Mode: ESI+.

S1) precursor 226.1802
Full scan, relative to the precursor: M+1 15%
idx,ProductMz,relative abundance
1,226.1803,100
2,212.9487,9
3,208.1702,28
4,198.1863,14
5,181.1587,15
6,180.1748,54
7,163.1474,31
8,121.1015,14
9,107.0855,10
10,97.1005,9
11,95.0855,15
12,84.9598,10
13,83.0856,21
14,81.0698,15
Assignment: Ion formula C13H24NO2+; adduct and structure open. Possibly formed in the source. Retention time: 11.8 min. CE 32.
Peak assignments: 226.1803 = C13H24NO2+ (precursor); 208.1702 = C13H22NO+ (loss of H2O); 198.1863 = C12H24NO+ (loss of CO); 181.1587 = C12H21O+ (loss of CH3NO); 180.1748 = C12H22N+ (loss of CH2O2); 163.1474 = C12H19+ (loss of CH5NO2); 121.1015 = C9H13+ (loss of C4H11NO2); 107.0855 = C8H11+ (loss of C5H13NO2); 97.1005 = C7H13+ (loss of C6H11NO2); 95.0855 = C7H11+ (loss of C6H13NO2); 83.0856 = C6H11+ (loss of C7H13NO2); 81.0698 = C6H9+ (loss of C7H15NO2)

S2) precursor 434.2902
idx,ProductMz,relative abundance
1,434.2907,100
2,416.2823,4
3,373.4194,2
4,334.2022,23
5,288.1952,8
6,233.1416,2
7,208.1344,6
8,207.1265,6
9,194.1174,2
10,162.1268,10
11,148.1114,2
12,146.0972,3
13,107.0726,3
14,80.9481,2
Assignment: Ion formula C25H40NO5+; adduct and structure open. Retention time: 11.4 min. CE 32.
Peak assignments: 434.2907 = C25H40NO5+ (precursor); 334.2022 = C19H28NO4+ (loss of C6H12O); 288.1952 = C18H26NO2+ (loss of C7H14O3); 233.1416 = C14H19NO2+•; 208.1344 = C12H18NO2+; 207.1265 = C12H17NO2+•; 194.1174 = C11H16NO2+; 148.1114 = C10H14N+; 146.0972 = C10H12N+; 107.0726 = C7H9N+•

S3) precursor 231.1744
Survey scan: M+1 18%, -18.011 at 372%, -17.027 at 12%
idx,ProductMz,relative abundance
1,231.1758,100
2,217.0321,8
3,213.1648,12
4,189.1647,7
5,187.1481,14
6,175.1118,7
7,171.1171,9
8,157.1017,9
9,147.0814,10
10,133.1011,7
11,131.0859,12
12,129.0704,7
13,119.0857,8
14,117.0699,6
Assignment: Ion formula C16H23O+; adduct and structure open. Retention time: 11.4 min. CE 32.
Peak assignments: 231.1758 = C16H23O+ (precursor); 213.1648 = C16H21+ (loss of H2O); 189.1647 = C14H21+ (loss of C2H2O); 187.1481 = C14H19+ (loss of C2H4O); 175.1118 = C12H15O+ (loss of C4H8); 171.1171 = C13H15+ (loss of C3H8O); 157.1017 = C12H13+ (loss of C4H10O); 147.0814 = C10H11O+ (loss of C6H12); 133.1011 = C10H13+ (loss of C6H10O); 131.0859 = C10H11+ (loss of C6H12O); 129.0704 = C10H9+ (loss of C6H14O); 119.0857 = C9H11+ (loss of C7H12O); 117.0699 = C9H9+ (loss of C7H14O)

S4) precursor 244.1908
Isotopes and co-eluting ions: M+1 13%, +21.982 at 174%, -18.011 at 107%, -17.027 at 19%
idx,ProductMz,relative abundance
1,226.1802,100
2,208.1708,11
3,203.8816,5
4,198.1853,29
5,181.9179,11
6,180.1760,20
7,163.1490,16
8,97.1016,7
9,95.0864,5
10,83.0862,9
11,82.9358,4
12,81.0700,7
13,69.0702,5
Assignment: Ion C13H26NO3+, likely [M+H]+ of C13H25NO3; structure open. Likely class: Fatty Acyls. Retention time: 11.8 min. CE 32.
Ranked candidates for C13H25NO3 [M+H]+: 13-amino-13-oxotridecanoic acid, NC(=O)CCCCCCCCCCCC(=O)O (in silico) (21%); something else (79%)
Peak assignments: 226.1802 = C13H24NO2+ (loss of H2O); 198.1853 = C12H24NO+ (loss of CH2O2); 163.1490 = C12H19+ (loss of CH7NO3); 97.1016 = C7H13+ (loss of C6H13NO3); 95.0864 = C7H11+ (loss of C6H15NO3); 83.0862 = C6H11+ (loss of C7H15NO3); 81.0700 = C6H9+ (loss of C7H17NO3); 69.0702 = C5H9+ (loss of C8H17NO3)

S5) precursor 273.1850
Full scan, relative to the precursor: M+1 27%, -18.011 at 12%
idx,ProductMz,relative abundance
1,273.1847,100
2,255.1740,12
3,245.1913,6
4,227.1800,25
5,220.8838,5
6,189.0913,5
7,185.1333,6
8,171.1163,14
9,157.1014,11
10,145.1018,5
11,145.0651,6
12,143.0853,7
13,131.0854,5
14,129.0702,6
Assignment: Ion formula C18H25O2+; adduct and structure open. Retention time: 11.3 min. CE 32.
Peak assignments: 273.1847 = C18H25O2+ (precursor); 255.1740 = C18H23O+ (loss of H2O); 227.1800 = C17H23+ (loss of CH2O2); 189.0913 = C12H13O2+ (loss of C6H12); 185.1333 = C14H17+ (loss of C4H8O2); 171.1163 = C13H15+ (loss of C5H10O2); 157.1014 = C12H13+ (loss of C6H12O2); 145.1018 = C11H13+ (loss of C7H12O2); 145.0651 = C10H9O+ (loss of C8H16O); 143.0853 = C11H11+ (loss of C7H14O2); 131.0854 = C10H11+ (loss of C8H14O2); 129.0702 = C10H9+ (loss of C8H16O2)

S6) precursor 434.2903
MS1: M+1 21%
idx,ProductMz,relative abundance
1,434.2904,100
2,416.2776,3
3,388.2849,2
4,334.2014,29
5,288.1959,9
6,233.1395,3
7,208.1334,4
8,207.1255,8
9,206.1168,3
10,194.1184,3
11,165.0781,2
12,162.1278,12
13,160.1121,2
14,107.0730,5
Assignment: Ion formula C25H40NO5+; adduct and structure open. Retention time: 11.6 min. CE 32.
Peak assignments: 434.2904 = C25H40NO5+ (precursor); 388.2849 = C24H38NO3+ (loss of CH2O2); 334.2014 = C19H28NO4+ (loss of C6H12O); 288.1959 = C18H26NO2+ (loss of C7H14O3); 233.1395 = C11H21O5+; 208.1334 = C12H18NO2+; 207.1255 = C12H17NO2+•; 206.1168 = C12H16NO2+; 194.1184 = C11H16NO2+; 162.1278 = C11H16N+; 160.1121 = C11H14N+; 107.0730 = C7H9N+•

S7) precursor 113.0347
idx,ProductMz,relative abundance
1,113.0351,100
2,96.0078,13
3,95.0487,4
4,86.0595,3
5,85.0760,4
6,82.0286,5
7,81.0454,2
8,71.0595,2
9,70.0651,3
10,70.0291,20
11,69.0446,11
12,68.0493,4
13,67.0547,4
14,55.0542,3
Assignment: Ion C4H5N2O2+, likely [M+H]+ of C4H4N2O2; structure open. Likely class: Diazines. Retention time: 11.6 min. CE 32.
Ranked candidates for C4H4N2O2 [M+H]+: Uracil, O=c1cc[nH]c(=O)[nH]1 (46%); something else (54%)
Peak assignments: 113.0351 = C4H5N2O2+ (precursor); 96.0078 = C4H2NO2+ (loss of NH3); 70.0291 = C3H4NO+ (loss of HNCO); 69.0446 = C3H5N2+ (loss of CO2)

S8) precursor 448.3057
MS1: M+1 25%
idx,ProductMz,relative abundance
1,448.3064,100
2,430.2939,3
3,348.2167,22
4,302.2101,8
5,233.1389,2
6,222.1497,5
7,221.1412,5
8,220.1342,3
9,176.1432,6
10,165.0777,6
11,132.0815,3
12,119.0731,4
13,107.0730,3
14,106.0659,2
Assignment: Ion formula C26H42NO5+; adduct and structure open. Retention time: 11.8 min. CE 32.
Peak assignments: 448.3064 = C26H42NO5+ (precursor); 348.2167 = C20H30NO4+ (loss of C6H12O); 233.1389 = C11H21O5+; 222.1497 = C13H20NO2+; 220.1342 = C13H18NO2+; 176.1432 = C12H18N+; 165.0777 = C9H11NO2+•; 132.0815 = C9H10N+; 119.0731 = C8H9N+•; 107.0730 = C7H9N+•; 106.0659 = C7H8N+

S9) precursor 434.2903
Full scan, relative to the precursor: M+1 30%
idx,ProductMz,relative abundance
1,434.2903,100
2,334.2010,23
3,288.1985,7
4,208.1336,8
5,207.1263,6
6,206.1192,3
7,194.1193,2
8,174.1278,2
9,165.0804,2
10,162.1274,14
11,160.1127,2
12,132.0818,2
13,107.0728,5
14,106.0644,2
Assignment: Ion formula C25H40NO5+; adduct and structure open. Retention time: 11.3 min. CE 32.
Peak assignments: 434.2903 = C25H40NO5+ (precursor); 334.2010 = C19H28NO4+ (loss of C6H12O); 208.1336 = C12H18NO2+; 207.1263 = C12H17NO2+•; 174.1278 = C12H16N+; 162.1274 = C11H16N+; 160.1127 = C11H14N+; 132.0818 = C9H10N+; 107.0728 = C7H9N+•; 106.0644 = C7H8N+

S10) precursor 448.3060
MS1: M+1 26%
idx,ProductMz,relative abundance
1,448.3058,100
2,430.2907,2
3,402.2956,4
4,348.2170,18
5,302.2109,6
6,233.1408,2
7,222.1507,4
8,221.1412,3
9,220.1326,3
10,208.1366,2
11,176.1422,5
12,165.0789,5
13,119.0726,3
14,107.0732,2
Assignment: Ion formula C26H42NO5+; adduct and structure open. Retention time: 11.7 min. CE 32.
Peak assignments: 448.3058 = C26H42NO5+ (precursor); 348.2170 = C20H30NO4+ (loss of C6H12O); 302.2109 = C19H28NO2+ (loss of C7H14O3); 233.1408 = C14H19NO2+•; 220.1326 = C13H18NO2+; 165.0789 = C9H11NO2+•; 119.0726 = C8H9N+•

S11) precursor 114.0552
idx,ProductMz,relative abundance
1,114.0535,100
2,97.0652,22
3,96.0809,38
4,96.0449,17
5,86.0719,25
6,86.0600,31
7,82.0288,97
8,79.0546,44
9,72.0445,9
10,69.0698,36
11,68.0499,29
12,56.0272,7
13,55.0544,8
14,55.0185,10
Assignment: Ion C5H8NO2+, likely [M+H]+ of C5H7NO2; structure open. Retention time: 11.3 min. CE 32.
Ranked candidates for C5H7NO2 [M+H]+: N-Methylsuccinimide, CN1C(=O)CCC1=O (12%); something else (88%)
Peak assignments: 96.0449 = C5H6NO+ (loss of H2O); 86.0600 = C4H8NO+ (loss of CO); 82.0288 = C4H4NO+ (loss of CH4O); 72.0445 = C3H6NO+ (loss of C2H2O); 68.0499 = C4H6N+ (loss of CH2O2); 55.0544 = C4H7+ (loss of CHNO2); 55.0185 = C3H3O+ (loss of C2H5NO)

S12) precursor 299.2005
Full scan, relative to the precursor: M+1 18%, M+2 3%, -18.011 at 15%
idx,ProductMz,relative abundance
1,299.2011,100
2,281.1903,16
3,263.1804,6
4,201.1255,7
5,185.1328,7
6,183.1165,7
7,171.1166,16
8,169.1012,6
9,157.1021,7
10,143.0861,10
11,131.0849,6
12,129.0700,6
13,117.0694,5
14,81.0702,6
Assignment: Ion formula C20H27O2+; adduct and structure open. Retention time: 11.8 min. CE 32.
Ranked candidates for C20H30O4 [M+H-2H2O]+: Prostaglandin J2, CCCCCC(O)C=CC1C(=O)C=CC1CC=CCCCC(=O)O (12%); something else (88%)
Peak assignments: 299.2011 = C20H27O2+ (precursor); 281.1903 = C20H25O+ (loss of H2O); 263.1804 = C20H23+ (loss of 2 H2O); 185.1328 = C14H17+ (loss of C6H10O2); 183.1165 = C14H15+ (loss of C6H12O2); 171.1166 = C13H15+ (loss of C7H12O2); 169.1012 = C13H13+ (loss of C7H14O2); 157.1021 = C12H13+ (loss of C8H14O2); 143.0861 = C11H11+ (loss of C9H16O2); 131.0849 = C10H11+ (loss of C10H16O2); 129.0700 = C10H9+ (loss of C10H18O2); 117.0694 = C9H9+ (loss of C11H18O2); 81.0702 = C6H9+

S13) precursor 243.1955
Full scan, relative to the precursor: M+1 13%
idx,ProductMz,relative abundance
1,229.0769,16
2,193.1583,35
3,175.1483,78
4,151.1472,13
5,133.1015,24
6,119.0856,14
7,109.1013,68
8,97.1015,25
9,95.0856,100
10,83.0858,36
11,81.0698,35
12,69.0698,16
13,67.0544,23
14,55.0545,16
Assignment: Ion formula C14H27O3+; adduct and structure open. Retention time: 11.9 min. CE 32.
Peak assignments: 193.1583 = C13H21O+ (loss of CH6O2); 175.1483 = C13H19+ (loss of CH8O3); 133.1015 = C10H13+ (loss of C4H14O3); 119.0856 = C9H11+ (loss of C5H16O3); 109.1013 = C8H13+ (loss of C6H14O3); 97.1015 = C7H13+ (loss of C7H14O3); 95.0856 = C7H11+ (loss of C7H16O3); 83.0858 = C6H11+ (loss of C8H16O3); 81.0698 = C6H9+ (loss of C8H18O3); 69.0698 = C5H9+ (loss of C9H18O3); 67.0544 = C5H7+ (loss of C9H20O3); 55.0545 = C4H7+ (loss of C10H20O3)

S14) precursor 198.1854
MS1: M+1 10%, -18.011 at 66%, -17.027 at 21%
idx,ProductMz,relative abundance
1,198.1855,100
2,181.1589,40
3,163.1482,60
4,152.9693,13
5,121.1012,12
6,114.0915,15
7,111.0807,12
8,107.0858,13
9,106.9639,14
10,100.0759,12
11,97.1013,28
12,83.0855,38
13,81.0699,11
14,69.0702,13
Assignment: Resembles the [M+H-H2O]+ spectrum of 12-Hydroxy lauric acid (O=C(O)CCCCCCCCCCCO, m/z 199.1693); the precursor differs by +HN -O. 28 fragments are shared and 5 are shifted. That gives C12H24NO+. Probably O replaced by NH (such as acid to amide); the site is not known. The scaffold is a hypothesis. Retention time: 11.7 min. CE 32.
Peak assignments: 198.1855 = C12H24NO+ (precursor); 181.1589 = C12H21O+ (loss of NH3); 163.1482 = C12H19+ (loss of H2O + NH3); 121.1012 = C9H13+ (loss of C3H11NO); 114.0915 = C6H12NO+ (loss of C6H12); 111.0807 = C7H11O+ (loss of C5H13N); 107.0858 = C8H11+ (loss of C4H13NO); 100.0759 = C5H10NO+ (loss of C7H14); 97.1013 = C7H13+ (loss of C5H11NO); 83.0855 = C6H11+ (loss of C6H13NO); 81.0699 = C6H9+ (loss of C6H15NO); 69.0702 = C5H9+ (loss of C7H15NO)

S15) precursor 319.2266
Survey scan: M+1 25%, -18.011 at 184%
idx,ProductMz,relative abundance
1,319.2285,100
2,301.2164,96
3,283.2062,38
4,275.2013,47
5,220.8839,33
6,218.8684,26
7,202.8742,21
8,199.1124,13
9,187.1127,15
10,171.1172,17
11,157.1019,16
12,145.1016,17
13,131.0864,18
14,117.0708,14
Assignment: Ion formula C20H31O3+; adduct and structure open. Retention time: 11.9 min. CE 32.
Ranked candidates: PGB1, CCCCCC(O)C=CC1=C(CCCCCCC(=O)O)C(=O)CC1 as [M+H-H2O]+ (44%); alprostadil, CCCCCC(O)C=CC1C(O)CC(=O)C1CCCCCCC(=O)O as [M+H-2H2O]+ (12%); CCCCCC(O)C=CC1=C(CCCCCCC(=O)O)CCC1=O as [M+H-H2O]+ (10%); CCCCCC1C(=O)C=CC1C=CC(O)CCCCCCC(=O)O as [M+H-H2O]+ (4%); CCCCCC1=C(C=CC(O)CCCCCCC(=O)O)C(=O)CC1 as [M+H-H2O]+ (3%); something else (27%)
Peak assignments: 319.2285 = C20H31O3+ (precursor); 301.2164 = C20H29O2+ (loss of H2O); 283.2062 = C20H27O+ (loss of 2 H2O); 275.2013 = C18H27O2+ (loss of C2H4O); 187.1127 = C13H15O+ (loss of C7H16O2); 171.1172 = C13H15+ (loss of C7H16O3); 157.1019 = C12H13+ (loss of C8H18O3); 145.1016 = C11H13+ (loss of C9H18O3); 131.0864 = C10H11+ (loss of C10H20O3); 117.0708 = C9H9+

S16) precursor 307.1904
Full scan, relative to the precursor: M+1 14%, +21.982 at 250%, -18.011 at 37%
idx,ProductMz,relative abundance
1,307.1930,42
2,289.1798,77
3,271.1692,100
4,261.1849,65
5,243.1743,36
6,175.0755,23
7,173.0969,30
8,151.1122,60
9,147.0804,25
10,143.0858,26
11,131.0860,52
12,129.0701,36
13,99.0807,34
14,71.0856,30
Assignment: Ion formula C18H27O4+; adduct and structure open. Retention time: 11.9 min. CE 32.
Ranked candidates for C18H28O5 [M+H-H2O]+: CCCCCC(=O)CCC1C(=O)CC(O)C1CC=CCC(=O)O (14%); something else (86%)
Peak assignments: 307.1930 = C18H27O4+ (precursor); 289.1798 = C18H25O3+ (loss of H2O); 271.1692 = C18H23O2+ (loss of 2 H2O); 261.1849 = C17H25O2+ (loss of CH2O2); 243.1743 = C17H23O+ (loss of CH2O2 + H2O); 175.0755 = C11H11O2+ (loss of C7H16O2); 173.0969 = C12H13O+ (loss of C6H14O3); 151.1122 = C10H15O+ (loss of C8H12O3); 147.0804 = C10H11O+ (loss of C8H16O3); 143.0858 = C11H11+ (loss of C7H16O4); 131.0860 = C10H11+ (loss of C8H16O4); 129.0701 = C10H9+ (loss of C8H18O4); 99.0807 = C6H11O+; 71.0856 = C5H11+

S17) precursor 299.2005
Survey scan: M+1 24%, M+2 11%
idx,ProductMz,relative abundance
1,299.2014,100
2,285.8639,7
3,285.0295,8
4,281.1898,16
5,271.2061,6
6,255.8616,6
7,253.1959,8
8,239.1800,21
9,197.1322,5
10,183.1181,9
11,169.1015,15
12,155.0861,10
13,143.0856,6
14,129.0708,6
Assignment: Ion formula C20H27O2+; adduct and structure open. Retention time: 11.5 min. CE 32.
Peak assignments: 299.2014 = C20H27O2+ (precursor); 281.1898 = C20H25O+ (loss of H2O); 271.2061 = C19H27O+ (loss of CO); 253.1959 = C19H25+ (loss of CH2O2); 239.1800 = C18H23+ (loss of C2H4O2); 197.1322 = C15H17+ (loss of C5H10O2); 169.1015 = C13H13+ (loss of C7H14O2); 155.0861 = C12H11+ (loss of C8H16O2); 143.0856 = C11H11+ (loss of C9H16O2); 129.0708 = C10H9+ (loss of C10H18O2)

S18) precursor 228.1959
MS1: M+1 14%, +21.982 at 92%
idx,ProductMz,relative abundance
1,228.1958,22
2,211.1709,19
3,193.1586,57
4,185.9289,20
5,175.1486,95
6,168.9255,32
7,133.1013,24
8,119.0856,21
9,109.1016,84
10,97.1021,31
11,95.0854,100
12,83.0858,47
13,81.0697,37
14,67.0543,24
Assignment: Ion formula C13H26NO2+; adduct and structure open. Likely class: Fatty Acyls. Retention time: 11.9 min. CE 32.
Peak assignments: 228.1958 = C13H26NO2+ (precursor); 193.1586 = C13H21O+ (loss of H2O + NH3); 175.1486 = C13H19+ (loss of 2 H2O + NH3); 133.1013 = C10H13+ (loss of C3H13NO2); 119.0856 = C9H11+ (loss of C4H15NO2); 109.1016 = C8H13+ (loss of C5H13NO2); 97.1021 = C7H13+ (loss of C6H13NO2); 95.0854 = C7H11+ (loss of C6H15NO2); 83.0858 = C6H11+ (loss of C7H15NO2); 81.0697 = C6H9+ (loss of C7H17NO2); 67.0543 = C5H7+ (loss of C8H19NO2)

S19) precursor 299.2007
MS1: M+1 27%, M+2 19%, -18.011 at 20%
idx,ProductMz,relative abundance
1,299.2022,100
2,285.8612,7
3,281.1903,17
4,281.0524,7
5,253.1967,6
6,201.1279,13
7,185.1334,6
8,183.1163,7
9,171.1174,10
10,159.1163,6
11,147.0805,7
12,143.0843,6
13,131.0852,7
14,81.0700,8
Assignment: Ion formula C20H27O2+; adduct and structure open. Retention time: 11.9 min. CE 32.
Ranked candidates for C20H30O4 [M+H-2H2O]+: Prostaglandin J2, CCCCCC(O)C=CC1C(=O)C=CC1CC=CCCCC(=O)O (12%); something else (88%)
Peak assignments: 299.2022 = C20H27O2+ (precursor); 281.1903 = C20H25O+ (loss of H2O); 201.1279 = C14H17O+ (loss of C6H10O); 185.1334 = C14H17+ (loss of C6H10O2); 183.1163 = C14H15+ (loss of C6H12O2); 171.1174 = C13H15+ (loss of C7H12O2); 159.1163 = C12H15+ (loss of C8H12O2); 147.0805 = C10H11O+ (loss of C10H16O); 131.0852 = C10H11+ (loss of C10H16O2); 81.0700 = C6H9+

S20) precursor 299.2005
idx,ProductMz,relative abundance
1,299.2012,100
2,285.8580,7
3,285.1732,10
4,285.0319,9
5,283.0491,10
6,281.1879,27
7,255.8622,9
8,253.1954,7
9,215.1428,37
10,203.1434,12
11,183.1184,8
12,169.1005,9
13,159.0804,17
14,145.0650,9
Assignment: Ion formula C20H27O2+; adduct and structure open. Retention time: 11.7 min. CE 32.
Ranked candidates for C20H26O2 [M+H]+: Norethynodrel, C#CC1(O)CCC2C3CCC4=C(CCC(=O)C4)C3CCC21C (10%); something else (90%)
Peak assignments: 299.2012 = C20H27O2+ (precursor); 253.1954 = C19H25+ (loss of CH2O2); 215.1428 = C15H19O+ (loss of C5H8O); 203.1434 = C14H19O+ (loss of C6H8O); 169.1005 = C13H13+ (loss of C7H14O2); 159.0804 = C11H11O+ (loss of C9H16O); 145.0650 = C10H9O+ (loss of C10H18O)

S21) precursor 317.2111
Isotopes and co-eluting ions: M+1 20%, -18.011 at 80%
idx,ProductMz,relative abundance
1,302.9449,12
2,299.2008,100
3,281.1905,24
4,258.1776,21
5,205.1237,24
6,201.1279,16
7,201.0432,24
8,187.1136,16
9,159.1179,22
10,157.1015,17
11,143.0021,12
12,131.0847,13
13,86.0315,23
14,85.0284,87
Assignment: Ion formula C20H29O3+; adduct and structure open. Retention time: 11.3 min. CE 32.
Peak assignments: 299.2008 = C20H27O2+ (loss of H2O); 281.1905 = C20H25O+ (loss of 2 H2O); 201.1279 = C14H17O+ (loss of C6H12O2); 159.1179 = C12H15+ (loss of C8H14O3); 157.1015 = C12H13+ (loss of C8H16O3); 131.0847 = C10H11+ (loss of C10H18O3); 85.0284 = C4H5O2+

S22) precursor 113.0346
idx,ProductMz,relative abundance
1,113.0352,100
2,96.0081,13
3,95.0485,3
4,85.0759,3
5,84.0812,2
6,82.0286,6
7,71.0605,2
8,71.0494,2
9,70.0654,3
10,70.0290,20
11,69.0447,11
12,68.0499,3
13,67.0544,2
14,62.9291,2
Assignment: Ion C4H5N2O2+, likely [M+H]+ of C4H4N2O2; structure open. Likely class: Diazines. Retention time: 11.5 min. CE 32.
Ranked candidates for C4H4N2O2 [M+H]+: Uracil, O=c1cc[nH]c(=O)[nH]1 (47%); something else (53%)
Peak assignments: 113.0352 = C4H5N2O2+ (precursor); 96.0081 = C4H2NO2+ (loss of NH3); 70.0290 = C3H4NO+ (loss of HNCO); 69.0447 = C3H5N2+ (loss of CO2)

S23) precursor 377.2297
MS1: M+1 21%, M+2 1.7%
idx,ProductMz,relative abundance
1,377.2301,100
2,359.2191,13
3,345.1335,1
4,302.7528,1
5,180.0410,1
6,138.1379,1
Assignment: Ion formula C20H34NaO5+; adduct and structure open. Retention time: 11.9 min. CE 32.
Ranked candidates for C20H34O5 [M+Na]+: alprostadil, CCCCCC(O)C=CC1C(O)CC(=O)C1CCCCCCC(=O)O (34%); something else (66%)
Peak assignments: 377.2301 = C20H34NaO5+ (precursor); 359.2191 = C20H32NaO4+ (loss of H2O)

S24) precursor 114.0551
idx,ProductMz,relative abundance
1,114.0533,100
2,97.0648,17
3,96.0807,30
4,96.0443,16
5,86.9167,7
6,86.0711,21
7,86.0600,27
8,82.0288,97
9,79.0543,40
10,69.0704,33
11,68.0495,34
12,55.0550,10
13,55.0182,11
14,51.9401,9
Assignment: Ion C5H8NO2+, likely [M+H]+ of C5H7NO2; structure open. Retention time: 11.5 min. CE 32.
Ranked candidates for C5H7NO2 [M+H]+: N-Methylsuccinimide, CN1C(=O)CCC1=O (12%); something else (88%)
Peak assignments: 96.0443 = C5H6NO+ (loss of H2O); 86.0600 = C4H8NO+ (loss of CO); 82.0288 = C4H4NO+ (loss of CH4O); 68.0495 = C4H6N+ (loss of CH2O2); 55.0550 = C4H7+ (loss of CHNO2); 55.0182 = C3H3O+ (loss of C2H5NO)

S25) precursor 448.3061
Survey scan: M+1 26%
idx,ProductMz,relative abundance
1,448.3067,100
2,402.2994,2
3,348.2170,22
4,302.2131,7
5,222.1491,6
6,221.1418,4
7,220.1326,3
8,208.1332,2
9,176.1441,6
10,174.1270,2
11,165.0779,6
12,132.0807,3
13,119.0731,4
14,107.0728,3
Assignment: Ion formula C26H42NO5+; adduct and structure open. Retention time: 11.8 min. CE 32.
Peak assignments: 448.3067 = C26H42NO5+ (precursor); 402.2994 = C25H40NO3+ (loss of CH2O2); 348.2170 = C20H30NO4+ (loss of C6H12O); 222.1491 = C13H20NO2+; 221.1418 = C13H19NO2+•; 220.1326 = C13H18NO2+; 208.1332 = C12H18NO2+; 176.1441 = C12H18N+; 174.1270 = C12H16N+; 165.0779 = C9H11NO2+•; 132.0807 = C9H10N+; 119.0731 = C8H9N+•; 107.0728 = C7H9N+•

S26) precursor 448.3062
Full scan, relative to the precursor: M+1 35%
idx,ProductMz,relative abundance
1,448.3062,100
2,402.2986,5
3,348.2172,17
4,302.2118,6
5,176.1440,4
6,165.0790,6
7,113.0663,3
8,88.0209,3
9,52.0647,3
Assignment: Ion formula C26H42NO5+; adduct and structure open. Retention time: 11.5 min. CE 32.
Peak assignments: 448.3062 = C26H42NO5+ (precursor); 348.2172 = C20H30NO4+ (loss of C6H12O); 302.2118 = C19H28NO2+ (loss of C7H14O3); 176.1440 = C12H18N+; 165.0790 = C9H11NO2+•

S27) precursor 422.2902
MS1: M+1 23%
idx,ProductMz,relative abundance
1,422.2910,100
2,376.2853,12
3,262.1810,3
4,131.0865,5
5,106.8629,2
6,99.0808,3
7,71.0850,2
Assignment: Ion formula C24H40NO5+; adduct and structure open. Retention time: 11.3 min. CE 32.
Peak assignments: 422.2910 = C24H40NO5+ (precursor); 376.2853 = C23H38NO3+ (loss of CH2O2); 262.1810 = C16H24NO2+ (loss of C8H16O3); 131.0865 = C10H11+; 99.0808 = C6H11O+; 71.0850 = C5H11+

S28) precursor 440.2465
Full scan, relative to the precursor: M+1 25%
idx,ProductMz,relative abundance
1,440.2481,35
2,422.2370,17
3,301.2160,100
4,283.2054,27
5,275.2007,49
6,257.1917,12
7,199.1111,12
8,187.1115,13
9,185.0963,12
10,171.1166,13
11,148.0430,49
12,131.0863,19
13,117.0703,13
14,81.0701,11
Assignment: Ion formula C23H38NO5S+; adduct and structure open. Retention time: 11.7 min. CE 32.
Peak assignments: 440.2481 = C23H38NO5S+ (precursor); 422.2370 = C23H36NO4S+ (loss of H2O); 301.2160 = C20H29O2+ (loss of C3H9NO3S); 283.2054 = C20H27O+ (loss of C3H11NO4S); 275.2007 = C18H27O2+ (loss of C5H11NO3S); 199.1111 = C14H15O+; 187.1115 = C13H15O+; 185.0963 = C13H13O+; 171.1166 = C13H15+; 148.0430 = C5H10NO2S+; 131.0863 = C10H11+; 117.0703 = C9H9+; 81.0701 = C6H9+

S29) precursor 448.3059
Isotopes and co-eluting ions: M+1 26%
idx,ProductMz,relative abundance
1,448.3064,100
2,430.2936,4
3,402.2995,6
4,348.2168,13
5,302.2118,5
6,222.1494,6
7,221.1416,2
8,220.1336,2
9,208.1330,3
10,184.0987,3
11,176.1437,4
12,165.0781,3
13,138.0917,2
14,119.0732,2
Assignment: Ion formula C26H42NO5+; adduct and structure open. Retention time: 11.9 min. CE 32.
Peak assignments: 448.3064 = C26H42NO5+ (precursor); 402.2995 = C25H40NO3+ (loss of CH2O2); 348.2168 = C20H30NO4+ (loss of C6H12O); 302.2118 = C19H28NO2+ (loss of C7H14O3); 222.1494 = C13H20NO2+; 221.1416 = C13H19NO2+•; 220.1336 = C13H18NO2+; 208.1330 = C12H18NO2+; 176.1437 = C12H18N+; 165.0781 = C9H11NO2+•; 138.0917 = C8H12NO+; 119.0732 = C8H9N+•

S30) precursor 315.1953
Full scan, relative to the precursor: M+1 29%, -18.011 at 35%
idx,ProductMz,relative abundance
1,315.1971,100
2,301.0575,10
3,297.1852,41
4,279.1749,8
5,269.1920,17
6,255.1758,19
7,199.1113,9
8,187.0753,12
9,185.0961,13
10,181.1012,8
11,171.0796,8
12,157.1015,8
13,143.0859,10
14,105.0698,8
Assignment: Ion formula C20H27O3+; adduct and structure open. Retention time: 12.0 min. CE 32.
Peak assignments: 315.1971 = C20H27O3+ (precursor); 297.1852 = C20H25O2+ (loss of H2O); 279.1749 = C20H23O+ (loss of 2 H2O); 199.1113 = C14H15O+ (loss of C6H12O2); 187.0753 = C12H11O2+ (loss of C8H16O); 185.0961 = C13H13O+ (loss of C7H14O2); 181.1012 = C14H13+ (loss of C6H14O3); 157.1015 = C12H13+ (loss of C8H14O3); 143.0859 = C11H11+ (loss of C9H16O3); 105.0698 = C8H9+

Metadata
Sample origin: Homo sapiens
Instrument: Thermo Q Exactive HF-X Orbitrap
Birth outcome: Not-live birth
Clinical group: low semen quality
Material: seminal plasma
This injection: chromatography: Reversed phase; Acquity UPLC HSS T3 C18 (100 x 2.1mm, 1.8um); seminal quality: LSQ
Dataset: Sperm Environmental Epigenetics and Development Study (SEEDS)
